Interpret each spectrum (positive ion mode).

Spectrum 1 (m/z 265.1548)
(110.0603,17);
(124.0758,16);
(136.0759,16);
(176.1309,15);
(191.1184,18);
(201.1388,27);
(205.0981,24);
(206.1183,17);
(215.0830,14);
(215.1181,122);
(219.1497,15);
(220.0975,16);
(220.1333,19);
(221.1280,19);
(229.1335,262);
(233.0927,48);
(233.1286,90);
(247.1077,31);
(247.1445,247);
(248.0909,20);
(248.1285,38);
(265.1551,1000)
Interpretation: Ion formula C14H21N2O3+; adduct and structure open. Eluted at 219 s.
Annotated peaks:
265.1551 precursor
248.1285 C14H18NO3+ loss of NH3
247.1445 C14H19N2O2+ loss of H2O
233.1286 C13H17N2O2+ loss of CH4O
229.1335 C14H17N2O+ loss of 2 H2O
221.1280 C12H17N2O2+ loss of C2H4O
220.1333 C13H18NO2+ loss of CH3NO
220.0975 C12H14NO3+ loss of C2H7N
219.1497 C13H19N2O+ loss of CH2O2
215.1181 C13H15N2O+ loss of CH6O2
206.1183 C12H16NO2+ loss of C2H5NO
205.0981 C11H13N2O2+ loss of C3H8O
201.1388 C13H17N2+ loss of CH2O2 + H2O
191.1184 C11H15N2O+ loss of C3H6O2
136.0759 C8H10NO+
124.0758 C7H10NO+
110.0603 C6H8NO+

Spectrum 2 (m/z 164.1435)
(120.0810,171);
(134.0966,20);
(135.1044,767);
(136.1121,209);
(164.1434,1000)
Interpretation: C11H18N+; most likely C11H17N as [M+H]+. No structure assigned. Class: Benzene and substituted derivatives. Eluted at 239 s.
Ranked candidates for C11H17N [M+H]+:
N,N-diethyl-3-methylaniline, CCN(CC)c1cccc(C)c1 (48%)
N,N-diethyl-4-methylaniline, CCN(CC)c1ccc(C)cc1 (4%)
none of these (48%)
Annotated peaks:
164.1434 precursor
136.1121 C9H14N+ loss of C2H4
135.1044 C9H13N+•
120.0810 C8H10N+ loss of C3H8

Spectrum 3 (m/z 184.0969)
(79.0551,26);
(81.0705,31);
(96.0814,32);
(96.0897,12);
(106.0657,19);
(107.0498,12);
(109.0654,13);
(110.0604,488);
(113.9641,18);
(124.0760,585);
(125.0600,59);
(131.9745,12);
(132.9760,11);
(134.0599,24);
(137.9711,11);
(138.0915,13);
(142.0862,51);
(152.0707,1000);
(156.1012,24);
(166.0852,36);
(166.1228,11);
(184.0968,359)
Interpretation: C9H14NO3+; most likely C9H13NO3 as [M+H]+. No structure assigned. Eluted at 216 s.
Annotated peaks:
184.0968 precursor
152.0707 C8H10NO2+ loss of CH4O
142.0862 C7H12NO2+ loss of C2H2O
125.0600 C7H9O2+ loss of C2H5NO
124.0760 C7H10NO+ loss of C2H4O2
110.0604 C6H8NO+ loss of C3H6O2

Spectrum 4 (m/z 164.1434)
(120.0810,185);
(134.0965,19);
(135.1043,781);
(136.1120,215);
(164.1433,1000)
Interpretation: C11H18N+; most likely C11H17N as [M+H]+. No structure assigned. Class: Benzene and substituted derivatives. Eluted at 228 s.
Ranked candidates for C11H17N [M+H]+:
N,N-diethyl-3-methylaniline, CCN(CC)c1cccc(C)c1 (48%)
N,N-diethyl-4-methylaniline, CCN(CC)c1ccc(C)cc1 (4%)
none of these (48%)
Annotated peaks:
164.1433 precursor
136.1120 C9H14N+ loss of C2H4
135.1043 C9H13N+•
120.0810 C8H10N+ loss of C3H8

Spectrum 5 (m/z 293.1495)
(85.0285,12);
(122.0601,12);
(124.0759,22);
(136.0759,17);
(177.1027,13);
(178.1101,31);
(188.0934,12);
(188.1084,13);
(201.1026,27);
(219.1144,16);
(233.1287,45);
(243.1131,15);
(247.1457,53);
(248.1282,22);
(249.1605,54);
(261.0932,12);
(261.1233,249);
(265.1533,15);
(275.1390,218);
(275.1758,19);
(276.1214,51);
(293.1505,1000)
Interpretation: Ion formula C15H21N2O4+; adduct and structure open. Eluted at 211 s.
Annotated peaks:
293.1505 precursor
275.1390 C15H19N2O3+ loss of H2O
261.1233 C14H17N2O3+ loss of CH4O
249.1605 C14H21N2O2+ loss of CO2
248.1282 C14H18NO3+ loss of CH3NO
243.1131 C14H15N2O2+ loss of CH6O2
233.1287 C13H17N2O2+ loss of C2H4O2
201.1026 C12H13N2O+ loss of C3H8O3
178.1101 C10H14N2O+•
177.1027 C10H13N2O+
136.0759 C8H10NO+
124.0759 C7H10NO+
122.0601 C7H8NO+
85.0285 C4H5O2+

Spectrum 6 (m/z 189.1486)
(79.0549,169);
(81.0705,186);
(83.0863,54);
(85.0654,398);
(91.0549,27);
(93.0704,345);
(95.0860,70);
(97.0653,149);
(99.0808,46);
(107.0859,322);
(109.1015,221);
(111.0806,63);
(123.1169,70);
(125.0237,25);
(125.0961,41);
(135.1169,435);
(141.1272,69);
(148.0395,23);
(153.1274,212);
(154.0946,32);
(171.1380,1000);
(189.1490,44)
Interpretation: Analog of gamma-Decalactone (CCCCCCC1CCC(=O)O1); mass difference +18.0106, +H2O. (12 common, 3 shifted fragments) Ion formula C10H21O3+. The formula is firmer than the structure. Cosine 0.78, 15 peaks. Eluted at 220 s.
Annotated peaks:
189.1490 precursor
171.1380 C10H19O2+ loss of H2O
153.1274 C10H17O+ loss of 2 H2O
135.1169 C10H15+ loss of 3 H2O
125.0961 C8H13O+ loss of C2H8O2
111.0806 C7H11O+ loss of C3H10O2
109.1015 C8H13+ loss of C2H8O3
107.0859 C8H11+ loss of C2H10O3
99.0808 C6H11O+ loss of C4H10O2
97.0653 C6H9O+ loss of C4H12O2
95.0860 C7H11+ loss of C3H10O3
93.0704 C7H9+ loss of C3H12O3
91.0549 C7H7+ loss of C3H14O3
85.0654 C5H9O+
83.0863 C6H11+
81.0705 C6H9+
79.0549 C6H7+

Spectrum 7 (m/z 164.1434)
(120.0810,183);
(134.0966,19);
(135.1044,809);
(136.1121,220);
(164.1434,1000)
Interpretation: C11H18N+; most likely C11H17N as [M+H]+. No structure assigned. Eluted at 223 s.
Ranked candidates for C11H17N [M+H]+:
N,N-diethyl-3-methylaniline, CCN(CC)c1cccc(C)c1 (48%)
N,N-diethyl-4-methylaniline, CCN(CC)c1ccc(C)cc1 (4%)
none of these (48%)
Annotated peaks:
164.1434 precursor
136.1121 C9H14N+ loss of C2H4
135.1044 C9H13N+•
120.0810 C8H10N+ loss of C3H8

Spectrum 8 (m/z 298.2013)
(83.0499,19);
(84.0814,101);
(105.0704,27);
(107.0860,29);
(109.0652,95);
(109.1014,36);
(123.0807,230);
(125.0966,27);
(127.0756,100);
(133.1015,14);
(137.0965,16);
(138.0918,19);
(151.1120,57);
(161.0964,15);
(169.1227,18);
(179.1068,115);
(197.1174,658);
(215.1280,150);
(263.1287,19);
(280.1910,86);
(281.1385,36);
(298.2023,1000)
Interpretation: Best ion formula, uncertain: C16H28NO4+. Eluted at 236 s.
Annotated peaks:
298.2023 precursor
280.1910 C16H26NO3+ loss of H2O
215.1280 C11H19O4+ loss of C5H9N
197.1174 C11H17O3+
179.1068 C11H15O2+
151.1120 C10H15O+
127.0756 C7H11O2+
125.0966 C8H13O+
123.0807 C8H11O+
109.1014 C8H13+
109.0652 C7H9O+
107.0860 C8H11+
105.0704 C8H9+
84.0814 C5H10N+

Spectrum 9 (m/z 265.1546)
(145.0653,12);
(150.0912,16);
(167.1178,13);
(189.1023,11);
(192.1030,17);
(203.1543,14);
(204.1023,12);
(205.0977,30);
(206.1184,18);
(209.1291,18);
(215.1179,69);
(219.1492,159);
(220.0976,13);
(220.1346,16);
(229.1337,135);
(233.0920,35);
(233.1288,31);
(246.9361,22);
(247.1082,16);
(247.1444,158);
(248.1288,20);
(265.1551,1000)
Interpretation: Ion formula C14H21N2O3+; adduct and structure open. Eluted at 225 s.
Annotated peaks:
265.1551 precursor
248.1288 C14H18NO3+ loss of NH3
247.1444 C14H19N2O2+ loss of H2O
233.1288 C13H17N2O2+ loss of CH4O
229.1337 C14H17N2O+ loss of 2 H2O
220.1346 C13H18NO2+ loss of CH3NO
220.0976 C12H14NO3+ loss of C2H7N
219.1492 C13H19N2O+ loss of CH2O2
215.1179 C13H15N2O+ loss of CH6O2
209.1291 C11H17N2O2+ loss of C3H4O
206.1184 C12H16NO2+ loss of C2H5NO
205.0977 C11H13N2O2+ loss of C3H8O
204.1023 C12H14NO2+ loss of C2H7NO
203.1543 C13H19N2+ loss of CH2O3
192.1030 C11H14NO2+ loss of C3H7NO
189.1023 C11H13N2O+ loss of C3H8O2
167.1178 C9H15N2O+ loss of C5H6O2
150.0912 C9H12NO+
145.0653 C10H9O+

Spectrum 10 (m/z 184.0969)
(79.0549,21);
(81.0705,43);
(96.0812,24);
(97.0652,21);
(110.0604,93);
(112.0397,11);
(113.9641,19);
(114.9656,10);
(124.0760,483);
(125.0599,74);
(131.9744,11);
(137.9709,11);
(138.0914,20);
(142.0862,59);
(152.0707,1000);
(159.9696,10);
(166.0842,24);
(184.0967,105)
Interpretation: C9H14NO3+; most likely C9H13NO3 as [M+H]+. No structure assigned. Eluted at 222 s.
Annotated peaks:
184.0967 precursor
152.0707 C8H10NO2+ loss of CH4O
142.0862 C7H12NO2+ loss of C2H2O
125.0599 C7H9O2+ loss of C2H5NO
124.0760 C7H10NO+ loss of C2H4O2
110.0604 C6H8NO+ loss of C3H6O2
81.0705 C6H9+

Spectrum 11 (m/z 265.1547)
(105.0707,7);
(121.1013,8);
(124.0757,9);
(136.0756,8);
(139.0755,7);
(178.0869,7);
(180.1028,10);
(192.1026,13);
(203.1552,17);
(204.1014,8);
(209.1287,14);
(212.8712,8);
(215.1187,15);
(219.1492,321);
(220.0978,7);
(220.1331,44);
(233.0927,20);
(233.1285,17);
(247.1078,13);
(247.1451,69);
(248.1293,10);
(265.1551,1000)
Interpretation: Ion formula C14H21N2O3+; adduct and structure open. Eluted at 230 s.
Annotated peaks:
265.1551 precursor
247.1451 C14H19N2O2+ loss of H2O
233.1285 C13H17N2O2+ loss of CH4O
220.1331 C13H18NO2+ loss of CH3NO
219.1492 C13H19N2O+ loss of CH2O2
215.1187 C13H15N2O+ loss of CH6O2
209.1287 C11H17N2O2+ loss of C3H4O
203.1552 C13H19N2+ loss of CH2O3

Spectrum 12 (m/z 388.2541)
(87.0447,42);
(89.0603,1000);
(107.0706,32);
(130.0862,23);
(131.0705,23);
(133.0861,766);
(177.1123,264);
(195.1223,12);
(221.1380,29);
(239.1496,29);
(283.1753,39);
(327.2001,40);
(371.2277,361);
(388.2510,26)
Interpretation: [M+NH4]+ of C16H34O9: Octaethylene glycol, OCCOCCOCCOCCOCCOCCOCCOCCO. Class: Organooxygen compounds. Eluted at 218 s.
Ranked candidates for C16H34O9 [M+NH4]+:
Octaethylene glycol, OCCOCCOCCOCCOCCOCCOCCOCCO (91%)
none of these (9%)
Annotated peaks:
388.2510 precursor
371.2277 C16H35O9+ loss of NH3
177.1123 C8H17O4+
133.0861 C6H13O3+
89.0603 C4H9O2+
87.0447 C4H7O2+

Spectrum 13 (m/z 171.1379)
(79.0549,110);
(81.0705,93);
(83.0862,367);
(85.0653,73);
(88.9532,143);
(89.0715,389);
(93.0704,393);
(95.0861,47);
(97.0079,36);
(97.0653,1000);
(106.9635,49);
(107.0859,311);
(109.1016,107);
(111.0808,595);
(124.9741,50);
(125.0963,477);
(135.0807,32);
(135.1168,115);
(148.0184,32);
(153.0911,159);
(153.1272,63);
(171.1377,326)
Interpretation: Ion formula C10H19O2+; adduct and structure open. Eluted at 240 s.
Annotated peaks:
171.1377 precursor
153.1272 C10H17O+ loss of H2O
135.1168 C10H15+ loss of 2 H2O
125.0963 C8H13O+ loss of C2H6O
111.0808 C7H11O+ loss of C3H8O
109.1016 C8H13+ loss of C2H6O2
107.0859 C8H11+ loss of C2H8O2
97.0653 C6H9O+ loss of C4H10O
95.0861 C7H11+ loss of C3H8O2
93.0704 C7H9+ loss of C3H10O2
85.0653 C5H9O+ loss of C5H10O
83.0862 C6H11+ loss of C4H8O2
81.0705 C6H9+ loss of C4H10O2
79.0549 C6H7+ loss of C4H12O2

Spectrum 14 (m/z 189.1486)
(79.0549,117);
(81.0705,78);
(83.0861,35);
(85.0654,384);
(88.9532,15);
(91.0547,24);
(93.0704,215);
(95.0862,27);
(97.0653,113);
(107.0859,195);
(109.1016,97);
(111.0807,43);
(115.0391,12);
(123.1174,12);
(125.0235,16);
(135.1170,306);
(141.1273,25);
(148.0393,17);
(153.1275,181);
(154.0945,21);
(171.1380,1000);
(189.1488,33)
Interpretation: Level 3: related to the [M+H]+ ion of gamma-Decalactone, CCCCCCC1CCC(=O)O1, with +H2O (+18.0106 Da). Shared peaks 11, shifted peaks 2. That gives C10H21O3+. The formula is firmer than the structure. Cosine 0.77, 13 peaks. Eluted at 225 s.
Annotated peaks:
189.1488 precursor
171.1380 C10H19O2+ loss of H2O
153.1275 C10H17O+ loss of 2 H2O
135.1170 C10H15+ loss of 3 H2O
111.0807 C7H11O+ loss of C3H10O2
109.1016 C8H13+ loss of C2H8O3
107.0859 C8H11+ loss of C2H10O3
97.0653 C6H9O+ loss of C4H12O2
95.0862 C7H11+ loss of C3H10O3
93.0704 C7H9+ loss of C3H12O3
91.0547 C7H7+ loss of C3H14O3
85.0654 C5H9O+
83.0861 C6H11+
81.0705 C6H9+
79.0549 C6H7+

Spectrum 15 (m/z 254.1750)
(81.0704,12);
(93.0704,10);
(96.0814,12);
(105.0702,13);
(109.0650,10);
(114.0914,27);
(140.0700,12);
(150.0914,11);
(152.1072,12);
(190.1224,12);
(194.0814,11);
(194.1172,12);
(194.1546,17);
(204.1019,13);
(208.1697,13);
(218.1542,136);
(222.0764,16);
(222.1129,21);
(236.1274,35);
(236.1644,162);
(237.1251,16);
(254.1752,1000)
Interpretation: C14H24NO3+; most likely C14H23NO3 as [M+H]+. No structure assigned. Eluted at 212 s.
Annotated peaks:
254.1752 precursor
236.1644 C14H22NO2+ loss of H2O
218.1542 C14H20NO+ loss of 2 H2O
208.1697 C13H22NO+ loss of CH2O2
194.1546 C12H20NO+ loss of C2H4O2
194.1172 C11H16NO2+ loss of C3H8O
190.1224 C12H16NO+ loss of C2H8O2
152.1072 C9H14NO+
150.0914 C9H12NO+
140.0700 C7H10NO2+
114.0914 C6H12NO+
109.0650 C7H9O+
105.0702 C8H9+
96.0814 C6H10N+
93.0704 C7H9+
81.0704 C6H9+

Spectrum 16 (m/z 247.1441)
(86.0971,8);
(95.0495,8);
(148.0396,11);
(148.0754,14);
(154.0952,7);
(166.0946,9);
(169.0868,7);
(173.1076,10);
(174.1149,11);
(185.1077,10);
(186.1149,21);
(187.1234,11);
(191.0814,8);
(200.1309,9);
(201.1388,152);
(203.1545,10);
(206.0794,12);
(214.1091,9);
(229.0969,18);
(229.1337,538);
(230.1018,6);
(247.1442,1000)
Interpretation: Ion formula C14H19N2O2+; adduct and structure open. Eluted at 215 s.
Annotated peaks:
247.1442 precursor
229.1337 C14H17N2O+ loss of H2O
201.1388 C13H17N2+ loss of CH2O2

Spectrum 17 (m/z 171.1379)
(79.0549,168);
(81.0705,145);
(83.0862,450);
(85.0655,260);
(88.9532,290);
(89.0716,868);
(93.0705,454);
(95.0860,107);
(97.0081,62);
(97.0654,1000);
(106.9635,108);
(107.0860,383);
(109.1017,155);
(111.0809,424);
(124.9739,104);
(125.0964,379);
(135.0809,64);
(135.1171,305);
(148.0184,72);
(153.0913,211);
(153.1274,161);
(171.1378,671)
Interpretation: Ion formula C10H19O2+; adduct and structure open. Eluted at 235 s.
Annotated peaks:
171.1378 precursor
153.1274 C10H17O+ loss of H2O
135.1171 C10H15+ loss of 2 H2O
125.0964 C8H13O+ loss of C2H6O
111.0809 C7H11O+ loss of C3H8O
109.1017 C8H13+ loss of C2H6O2
107.0860 C8H11+ loss of C2H8O2
97.0654 C6H9O+ loss of C4H10O
95.0860 C7H11+ loss of C3H8O2
93.0705 C7H9+ loss of C3H10O2
85.0655 C5H9O+ loss of C5H10O
83.0862 C6H11+ loss of C4H8O2
81.0705 C6H9+ loss of C4H10O2
79.0549 C6H7+ loss of C4H12O2

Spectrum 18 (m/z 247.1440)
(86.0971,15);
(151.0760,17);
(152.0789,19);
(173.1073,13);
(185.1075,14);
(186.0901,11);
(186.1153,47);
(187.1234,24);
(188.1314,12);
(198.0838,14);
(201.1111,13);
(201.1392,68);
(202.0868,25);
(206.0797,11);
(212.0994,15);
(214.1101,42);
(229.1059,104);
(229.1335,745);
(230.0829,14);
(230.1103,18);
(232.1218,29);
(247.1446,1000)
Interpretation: Ion formula C14H19N2O2+; adduct and structure open. Eluted at 222 s.
Annotated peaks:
247.1446 precursor
229.1335 C14H17N2O+ loss of H2O
201.1392 C13H17N2+ loss of CH2O2

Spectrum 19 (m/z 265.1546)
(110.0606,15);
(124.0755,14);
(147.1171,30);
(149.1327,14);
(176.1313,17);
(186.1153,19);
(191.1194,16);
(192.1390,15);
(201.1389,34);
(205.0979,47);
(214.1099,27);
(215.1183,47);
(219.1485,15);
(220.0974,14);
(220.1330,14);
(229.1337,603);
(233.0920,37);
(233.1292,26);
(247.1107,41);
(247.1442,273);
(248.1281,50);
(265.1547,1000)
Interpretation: Ion formula C14H21N2O3+; adduct and structure open. Eluted at 213 s.
Annotated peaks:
265.1547 precursor
248.1281 C14H18NO3+ loss of NH3
247.1442 C14H19N2O2+ loss of H2O
233.1292 C13H17N2O2+ loss of CH4O
229.1337 C14H17N2O+ loss of 2 H2O
215.1183 C13H15N2O+ loss of CH6O2
205.0979 C11H13N2O2+ loss of C3H8O
201.1389 C13H17N2+ loss of CH2O2 + H2O
147.1171 C11H15+

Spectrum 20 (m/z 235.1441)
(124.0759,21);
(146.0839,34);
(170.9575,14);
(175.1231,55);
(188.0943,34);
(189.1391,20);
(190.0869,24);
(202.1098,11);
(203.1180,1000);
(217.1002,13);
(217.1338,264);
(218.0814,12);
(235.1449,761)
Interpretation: C13H19N2O2+; most likely C13H18N2O2 as [M+H]+. No structure assigned. Eluted at 215 s.
Annotated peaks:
235.1449 precursor
217.1338 C13H17N2O+ loss of H2O
203.1180 C12H15N2O+ loss of CH4O
175.1231 C11H15N2+ loss of C2H4O2

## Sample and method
Source given for the study: environmental samples
MS platform: Q Exactive
Preparation in this study: Solid-phase extraction (PPL) of seawater DOM; 2D-LC with first-dimension fractionation, then reversed-phase LC-MS/MS on Q Exactive, acidic and basic conditions.
Method: acidic mobile phase
Setting: surface seawater, pier
Material: seawater dissolved organic matter
Dataset: 2D-DOM I
